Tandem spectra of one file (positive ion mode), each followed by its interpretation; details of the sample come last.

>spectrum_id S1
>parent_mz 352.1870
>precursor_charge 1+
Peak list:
136.075|999 C8H10NO+
193.097|868 C10H13N2O2+
159.113|412 C7H15N2O2+
221.093|385
187.108|239 C8H15N2O3+
120.081|111 C8H10N+
253.114|104
130.067|100
119.050|94 C8H7O+
166.087|90 C9H12NO2+
335.114|80
279.125|79
239.111|75
265.159|68
114.094|61
164.068|57
295.166|55
275.116|54
268.070|50
352.184|50 C17H26N3O5+ precursor
201.122|49
137.083|44
341.195|44
124.077|43 C7H10NO+
182.080|43 C9H12NO3+
194.101|43
132.103|42
END
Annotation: Ion C17H26N3O5+, likely [M+H]+ of C17H25N3O5; structure open. Confidence 0.94. It comes off at 3.3 min.
Chance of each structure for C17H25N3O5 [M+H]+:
11% Gly-Tyr-Ile, CCC(C)C(NC(=O)C(Cc1ccc(O)cc1)NC(=O)CN)C(=O)O
10% Gly-Tyr-Leu, CC(C)CC(NC(=O)C(Cc1ccc(O)cc1)NC(=O)CN)C(=O)O
79% something else

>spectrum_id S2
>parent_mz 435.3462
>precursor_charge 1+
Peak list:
399.326|999 C27H43O2+ (2 H2O lost)
381.316|445 C27H41O+ (3 H2O lost)
417.338|343 C27H45O3+ (H2O lost)
159.116|175
363.309|161
145.101|150 C11H13+
211.147|148 C16H19+
382.319|146
400.328|144
255.210|133
173.131|127
253.193|123
199.151|122
435.346|121 C27H47O4+ precursor
237.163|110 C18H21+
215.179|104 C16H23+
364.307|96
271.206|95
121.100|90 C9H13+
105.071|89 C8H9+
133.106|89
418.341|83
169.102|80 C13H13+
273.184|78
155.082|77
213.169|76
239.178|76 C18H23+
209.131|75
201.165|74
195.113|74
299.238|72
184.125|72
227.179|70 C17H23+
157.098|70
285.218|69
107.084|68
END
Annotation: Composition C27H47O4+; not identified further. Likely class: Steroids and steroid derivatives. Confidence 1.00. It comes off at 5.5 min.
Chance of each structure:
20% Anhydrocyprinol, CC(CCCC1COC1)C1CCC2C3C(O)CC4CC(O)CCC4(C)C3CC(O)C12C as [M+H]+
4% 5beta-Cholest-25-ene-3alpha,7alpha,12alpha,24-tetrol, C=C(C)C(O)CCC(C)C1CCC2C3C(O)CC4CC(O)CCC4(C)C3CC(O)C12C as [M+H]+
4% 5beta-Bufol, CC(CCCC(C)(O)CO)C1CCC2C3C(O)CC4CC(O)CCC4(C)C3CC(O)C12C as [M+H-H2O]+
72% something else

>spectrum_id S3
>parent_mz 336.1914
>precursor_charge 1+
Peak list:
143.117|999 C7H15N2O+
166.086|636 C9H12NO2+
171.113|462 C8H15N2O2+
120.081|381 C8H10N+
336.192|135 C17H26N3O4+ precursor
144.120|104
129.102|103 C6H13N2O+
214.105|95
205.094|91
167.089|77
124.075|72 C7H10NO+
136.076|68 C8H10NO+
161.070|67 C9H9N2O+
279.168|60
177.104|53
178.109|46
155.123|44
103.056|43
END
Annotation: Ion C17H26N3O4+, likely [M+H]+ of C17H25N3O4; structure open. Confidence 0.95. It comes off at 3.7 min.
Chance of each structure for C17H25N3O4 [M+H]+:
20% Gly-Leu-Phe, CC(C)CC(NC(=O)CN)C(=O)NC(Cc1ccccc1)C(=O)O
5% Leu-Gly-Phe, CC(C)CC(N)C(=O)NCC(=O)NC(Cc1ccccc1)C(=O)O
4% Val-Ala-Phe, CC(NC(=O)C(N)C(C)C)C(=O)NC(Cc1ccccc1)C(=O)O
71% something else

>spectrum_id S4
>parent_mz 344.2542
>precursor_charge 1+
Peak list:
185.165|999 C10H21N2O+
213.160|900 C11H21N2O2+
229.154|245 C11H21N2O3+
231.169|186 C11H23N2O3+
342.238|172
245.186|137 C12H25N2O3+ (C5H9NO lost)
214.164|125
186.167|106
344.252|92 C17H34N3O4+ precursor
183.146|91
215.138|83 C10H19N2O3+
211.145|70
230.159|65
204.064|65
120.081|64 C8H10N+
136.076|57 C8H10NO+
215.167|53
143.117|52 C7H15N2O+
191.106|51
233.146|51
131.092|49
103.057|46
184.152|45
199.181|42 C11H23N2O+
130.065|42 C9H8N+
132.099|42
326.243|40 C17H32N3O3+ (H2O lost)
227.181|40
187.141|35
232.175|32
301.148|32
197.091|31
294.104|31
141.105|30
296.204|30
207.107|28
END
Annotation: Ion C17H34N3O4+, likely [M+H]+ of C17H33N3O4; structure open. Confidence 0.94. It comes off at 3.6 min.

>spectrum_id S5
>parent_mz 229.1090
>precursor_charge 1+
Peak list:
229.109|999 C12H13N4O+ precursor
186.102|381 C11H12N3+ (HNCO lost)
159.092|225 C10H11N2+ (C2H2N2O lost)
171.080|187
160.093|72
174.103|56 C10H12N3+ (C2HNO lost)
175.088|52
187.102|51
184.088|49
170.073|41
201.122|35
END
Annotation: Ion C12H13N4O+, likely [M+H]+ of C12H12N4O; structure open. Confidence 0.91. It comes off at 4.2 min.

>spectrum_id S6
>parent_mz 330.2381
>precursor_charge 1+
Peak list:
199.145|999 C10H19N2O2+
171.149|926 C9H19N2O+
173.128|358 C8H17N2O2+
231.170|264 C11H23N2O3+ (C5H9NO lost)
201.122|160
136.076|148 C8H10NO+
200.147|125
172.153|121
185.165|105 C10H21N2O+
120.081|90 C8H10N+
129.100|76
330.237|58 C16H32N3O4+ precursor
132.104|57
232.167|55
131.067|55
213.160|53 C11H21N2O2+
199.178|48
297.119|46
181.020|46
229.155|44 C11H21N2O3+
328.223|40
202.125|36
157.102|33
173.157|33
315.123|32
137.061|31
244.177|31
155.087|28
174.134|28
212.096|28
322.186|28
166.088|27
END
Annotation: Ion C16H32N3O4+, likely [M+H]+ of C16H31N3O4; structure open. Confidence 0.98. It comes off at 3.3 min.
Chance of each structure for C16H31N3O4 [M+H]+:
16% Val-Val-Ile, CCC(C)C(NC(=O)C(NC(=O)C(N)C(C)C)C(C)C)C(=O)O
12% Val-Val-Leu, CC(C)CC(NC(=O)C(NC(=O)C(N)C(C)C)C(C)C)C(=O)O
72% something else

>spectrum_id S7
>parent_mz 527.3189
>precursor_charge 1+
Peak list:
341.219|999 C16H29N4O4+
200.139|891 C9H18N3O2+
187.108|822 C8H15N2O3+
228.134|642 C10H18N3O3+
183.114|229
141.103|192 C7H13N2O+
155.118|166 C8H15N2O+
201.143|155
342.223|144
313.229|130
188.110|126
245.113|126 C10H17N2O5+
229.153|123
215.141|121 C13H17N3+•
203.099|112
136.077|106
527.321|106 C24H43N6O7+ precursor
230.152|103 C13H18N4+•
300.193|102
260.196|100
182.084|97
120.079|81
129.103|80 C6H13N2O+
381.193|80
230.112|75
332.147|75
525.277|75
302.160|71 C14H24NO6+
299.141|64
325.241|58
246.113|57
525.232|57
205.106|56 C9H17O5+
213.119|56 C5H17N4O5+
321.078|56
328.230|56
END
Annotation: Ion C24H43N6O7+, likely [M+H]+ of C24H42N6O7; structure open. Likely class: Polypeptides. Confidence 0.93. It comes off at 3.5 min.

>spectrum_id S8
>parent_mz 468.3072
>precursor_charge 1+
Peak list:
468.307|999 C24H42N3O6+ precursor
110.071|326 C5H8N3+
156.077|144 C6H10N3O2+
422.303|64 C23H40N3O4+ (CH2O2 lost)
345.145|51
111.074|34
180.100|27
109.099|27
423.305|19
139.048|16
157.080|15
112.087|14 C5H10N3+
120.082|12
287.197|12
95.059|11
166.087|11
395.290|9
450.296|9
424.312|9
197.132|9
277.218|9
155.107|8
295.223|8
171.101|8
227.173|8
431.312|8
139.114|8
113.070|7
162.093|7
267.174|7
121.101|7
249.215|7
408.287|7
329.037|7
END
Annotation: Ion C24H42N3O6+, likely [M+H]+ of C24H41N3O6; structure open. Confidence 0.92. It comes off at 4.3 min.

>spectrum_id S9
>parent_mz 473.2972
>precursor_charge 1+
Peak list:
215.139|999 C10H19N2O3+
231.170|771 C11H23N2O3+
473.296|419 C22H41N4O7+ precursor
342.204|406
243.132|381
245.185|242 C12H25N2O3+
324.191|211 C16H26N3O4+
197.129|187 C10H17N2O2+
228.132|172
247.111|151 C18H15O+
102.055|147 C4H8NO2+
229.152|141
129.067|131 C5H9N2O2+
229.117|127 C10H17N2O4+
216.140|118
201.124|116 C9H17N2O3+
185.163|100
213.123|96 C10H17N2O3+
170.120|95
129.103|93 C6H13N2O+
132.101|93 C6H14NO2+
232.174|92
138.064|89
296.195|89
302.150|86
171.111|84
181.090|82
263.137|81
198.134|77
155.120|74
326.235|73
470.287|72
471.272|72
156.099|71
233.166|70
343.206|68
END
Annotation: Ion C22H41N4O7+, likely [M+H]+ of C22H40N4O7; structure open. Confidence 0.96. It comes off at 3.8 min.

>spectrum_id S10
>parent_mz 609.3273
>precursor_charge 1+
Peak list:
303.170|999 C17H23N2O3+
180.102|986 C10H14NO2+
609.326|308 C33H45N4O7+ precursor
177.111|241
304.177|202 C17H24N2O3+•
124.074|174 C5H8N4+•
181.104|147
166.085|146 C7H10N4O+•
484.236|101 C30H32N2O4+•
606.331|97
287.136|85
358.184|84
164.071|79 C9H10NO2+
357.184|79 C25H25O2+
607.312|76
290.109|72
301.160|71 C22H21O+
219.112|68 C12H15N2O2+
293.173|68
291.167|63 C11H23N4O5+
133.086|62
102.066|55 C3H8N3O+
146.093|54 C5H12N3O2+
147.077|54 C5H11N2O3+
199.123|53 C13H15N2+
182.081|53 C9H12NO3+
316.135|50
485.254|46 C28H37O7+
486.260|43 C26H36N3O6+
END
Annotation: Ion C33H45N4O7+, likely [M+H]+ of C33H44N4O7; structure open. Confidence 0.91. It comes off at 4.6 min.
Chance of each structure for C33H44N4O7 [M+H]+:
12% CCC1=C(C)C(Cc2[nH]c(Cc3[nH]c(CC4NC(=O)C(C)=C4CCO)c(C)c3CCC(=O)O)c(CCC(=O)O)c2C)NC1=O
3% CCC1C(=O)NC(Cc2[nH]c(Cc3[nH]c(C=C4NC(=O)C(C)C4CC)c(C)c3CCC(=O)O)c(CCC(=O)O)c2C)C1=CO
85% something else

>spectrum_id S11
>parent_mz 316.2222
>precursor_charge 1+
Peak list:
157.134|999 C8H17N2O+
185.128|498 C9H17N2O2+
245.185|102 C12H25N2O3+ (C3H5NO lost)
158.136|86
120.079|72
132.102|56 C6H14NO2+
316.220|48 C15H30N3O4+ precursor
186.128|47 C13H16N+
141.110|35
199.185|32
300.131|31
244.163|30
272.172|28
279.133|26
149.056|26
136.075|25
299.130|24
243.174|23
END
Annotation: Ion C15H30N3O4+, likely [M+H]+ of C15H29N3O4; structure open. Confidence 0.97. It comes off at 3.4 min.
Chance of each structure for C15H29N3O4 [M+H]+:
6% Leu-Ala-Leu, CC(C)CC(N)C(=O)NC(C)C(=O)NC(CC(C)C)C(=O)O
3% Ala-Ile-Ile, CCC(C)C(NC(=O)C(NC(=O)C(C)N)C(C)CC)C(=O)O
3% Ala-Leu-Ile, CCC(C)C(NC(=O)C(CC(C)C)NC(=O)C(C)N)C(=O)O
88% something else

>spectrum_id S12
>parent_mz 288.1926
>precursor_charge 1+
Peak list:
129.102|999 C6H13N2O+
143.117|486 C7H15N2O+
157.098|430 C7H13N2O2+
171.112|223 C8H15N2O2+
132.101|212 C6H14NO2+
286.246|135
130.105|133
158.099|127
118.085|85
120.080|84
189.125|74
187.106|70
136.072|62 C3H10N3O3+
215.141|61
229.158|60
175.107|59 C7H15N2O3+
201.122|58
144.119|58
231.173|56
232.167|49
227.106|46
110.097|45 C7H12N+
139.039|45 C7H7O3+
288.193|45 C13H26N3O4+ precursor
110.071|40 C5H8N3+
172.123|38
123.044|35
157.068|35
270.185|35
173.127|33
244.166|32
178.085|31
147.109|30
END
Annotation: Ion C13H26N3O4+, likely [M+H]+ of C13H25N3O4; structure open. Confidence 0.96. It comes off at 3.0 min.

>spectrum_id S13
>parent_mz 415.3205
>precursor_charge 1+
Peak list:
397.310|999 C27H41O2+ (H2O lost)
415.320|458 C27H43O3+ precursor
398.313|258
147.117|119 C11H15+
145.101|117 C11H13+
185.133|104 C14H17+
227.179|91 C17H23+
187.149|87 C14H19+
199.147|87 C15H19+
239.177|82
213.165|78
201.161|77
289.215|77 C19H29O2+
119.086|75 C9H11+
255.209|74
399.316|73
241.195|72 C18H25+
159.116|70 C12H15+
287.200|69 C19H27O2+
131.086|68 C10H11+
215.179|67 C16H23+
254.201|66
105.070|60 C8H9+
211.147|60 C16H19+
109.102|59 C8H13+
171.118|56
379.298|53 C27H39O+ (2 H2O lost)
301.225|52
97.101|52 C7H13+
157.099|51
133.099|50
143.088|45
173.130|45
303.226|44
129.072|42
380.307|41
END
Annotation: Composition C27H43O3+; not identified further. Likely class: Steroids and steroid derivatives. Confidence 1.00. It comes off at 6.2 min.

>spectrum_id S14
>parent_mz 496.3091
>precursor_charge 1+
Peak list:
496.309|999 C27H46NO5S+ precursor
398.341|486 C27H44NO+ (H2O4S lost)
416.352|227 C27H46NO2+ (SO3 lost)
161.133|214 C12H17+
380.328|125
399.344|124
255.210|90 C19H27+
147.116|66 C11H15+
192.102|59 C11H14NO2+
381.324|57
211.147|56 C16H19+
343.163|55
256.212|47
417.353|47
133.101|46 C10H13+
245.152|46
459.324|44
237.160|43
459.272|43
117.068|42
480.208|42
124.078|40
128.073|40
157.103|40
215.144|38 C15H19O+
114.092|37 C6H12NO+
119.074|37
149.132|37 C11H17+
165.053|37
135.123|37
351.160|36
479.291|36
480.284|36
285.150|34
258.189|33 C14H28NOS+
400.337|33
END
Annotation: Composition C27H46NO5S+; not identified further. Likely class: Steroids and steroid derivatives. Confidence 0.94. It comes off at 4.6 min.
Chance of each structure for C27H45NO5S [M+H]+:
15% CC(C)CCCC(C)C1CCC2C3CC(=NO)C4=CC(OS(=O)(=O)O)CCC4(C)C3CCC12C
3% CC1CCC2(NC1)OC1CC3C4CCC5CC(OS(=O)(=O)O)CCC5(C)C4CCC3(C)C1C2C (in silico)
82% something else

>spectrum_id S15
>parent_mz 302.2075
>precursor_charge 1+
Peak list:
143.118|999 C7H15N2O+
171.113|537 C8H15N2O2+
132.100|131
144.122|86
302.206|81 C14H28N3O4+ precursor
172.117|59
189.124|58
245.185|53 C12H25N2O3+ (C2H3NO lost)
136.074|34
187.112|26
211.147|24
279.178|24
161.058|23
173.118|23
116.072|21
210.105|21
END
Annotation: Ion C14H28N3O4+, likely [M+H]+ of C14H27N3O4; structure open. Confidence 0.97. It comes off at 3.4 min.
Chance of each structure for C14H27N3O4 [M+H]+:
7% Gly-Leu-Leu, CC(C)CC(NC(=O)C(CC(C)C)NC(=O)CN)C(=O)O
6% Gly-Leu-Ile, CCC(C)C(NC(=O)C(CC(C)C)NC(=O)CN)C(=O)O
5% CC(C)CC(N)C(=O)NCC(=O)NC(CC(C)C)C(=O)O
82% something else

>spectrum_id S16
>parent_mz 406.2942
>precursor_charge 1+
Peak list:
371.259|999 C24H35O3+ (H2O + NH3 lost)
389.268|584 C24H37O4+ (NH3 lost)
372.261|279
325.252|279 C23H33O+ (CH7NO3 lost)
147.117|259 C11H15+
353.245|130
145.101|124 C11H13+
390.273|118
326.255|108
406.295|88 C24H40NO4+ precursor
159.116|81 C12H15+
199.150|80
161.132|65 C12H17+
213.164|63 C16H21+
211.148|61 C16H19+
335.237|60 C24H31O+ (H9NO3 lost)
307.242|54 C23H31+ (CH9NO4 lost)
171.118|52
197.132|50 C15H17+
148.121|49
201.163|49 C15H21+
354.250|46
173.131|46
119.086|42 C9H11+
169.101|38
133.101|38
225.164|37
229.156|37
243.139|36
391.274|35
215.181|33
373.264|31
283.208|29
155.087|28
131.081|26
165.126|26
END
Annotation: Ion C24H40NO4+, likely [M+NH4]+ of C24H36O4; structure open. Likely class: Steroids and steroid derivatives. Confidence 0.96. It comes off at 5.7 min.
Chance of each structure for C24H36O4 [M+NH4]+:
40% 3,12-Diketocholanic acid, CC(CCC(=O)O)C1CCC2C3CCC4CC(=O)CCC4(C)C3CC(=O)C12C
3% 3,7-Diketocholanic acid, CC(CCC(=O)O)C1CCC2C3C(=O)CC4CC(=O)CCC4(C)C3CCC12C
57% something else

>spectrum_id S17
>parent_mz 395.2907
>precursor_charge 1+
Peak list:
377.280|999 C22H37N2O3+ (H2O lost)
395.290|908 C22H39N2O4+ precursor
359.268|261 C22H35N2O2+ (2 H2O lost)
378.283|238
147.080|120 C10H11O+
330.243|86 C21H32NO2+ (CH7NO2 lost)
245.190|79 C17H25O+
163.075|76 C10H11O2+
157.100|68 C12H13+
360.264|55
175.075|52 C11H11O2+
151.075|47 C9H11O2+
199.112|45 C14H15O+
135.081|43 C9H11O+
203.108|42
185.096|41 C13H13O+
161.095|40
175.111|38
123.118|37
145.101|36
273.184|34
149.094|33
143.086|32
129.071|31
119.086|29
133.100|29
131.085|29
180.099|29
173.096|27
176.082|27
379.284|26
117.068|24
189.090|24
255.177|24
159.116|23
189.126|22
END
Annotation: Tentative composition C22H39N2O4+. This ion alone may not settle the call. Confidence 0.73. It comes off at 4.8 min.

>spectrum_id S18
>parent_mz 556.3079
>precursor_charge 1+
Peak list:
230.113|999 C9H16N3O4+
200.138|554
327.201|291 C14H31O8+
228.137|222 C13H16N4+•
556.303|221 C24H42N7O8+ precursor
373.172|189 C15H25N4O7+
201.139|160
155.118|128 C8H15N2O+
231.115|127
215.137|120
229.149|107
133.062|90
331.155|86 C19H23O5+
328.208|76
330.193|67 C17H24N5O2+
536.254|67
145.060|64
553.344|64
217.119|63
183.113|60 C9H15N2O2+
329.179|58
213.091|56 C14H13O2+
251.102|54 C12H15N2O4+
479.222|54
195.081|53 C14H11O+
END
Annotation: Ion C24H42N7O8+, likely [M+H]+ of C24H41N7O8; structure open. Confidence 0.95. It comes off at 3.1 min.
Chance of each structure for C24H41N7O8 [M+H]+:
14% CCC(C)C(NC(=O)C(N)CC(N)=O)C(=O)NC(C(=O)N1CCCC1C(=O)NC(CC(N)=O)C(=O)O)C(C)C (in silico)
5% CC(C)CC(NC(=O)C(N)CC(N)=O)C(=O)NC(C(=O)N1CCCC1C(=O)NC(CC(N)=O)C(=O)O)C(C)C (in silico)
4% CC(NC(=O)CN)C(=O)NC(C(=O)NC(C(=O)N1CCCC1C(=O)NC(CC(N)=O)C(=O)O)C(C)C)C(C)C
77% something else

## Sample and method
Organism or sample type: Homo sapiens
Acquired on: maXis
Study design: Fecal samples from people with cystic fibrosis were profiled by LC-MS for GNPS analysis.
Sample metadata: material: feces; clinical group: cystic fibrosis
Study: CF Fecal study
MassIVE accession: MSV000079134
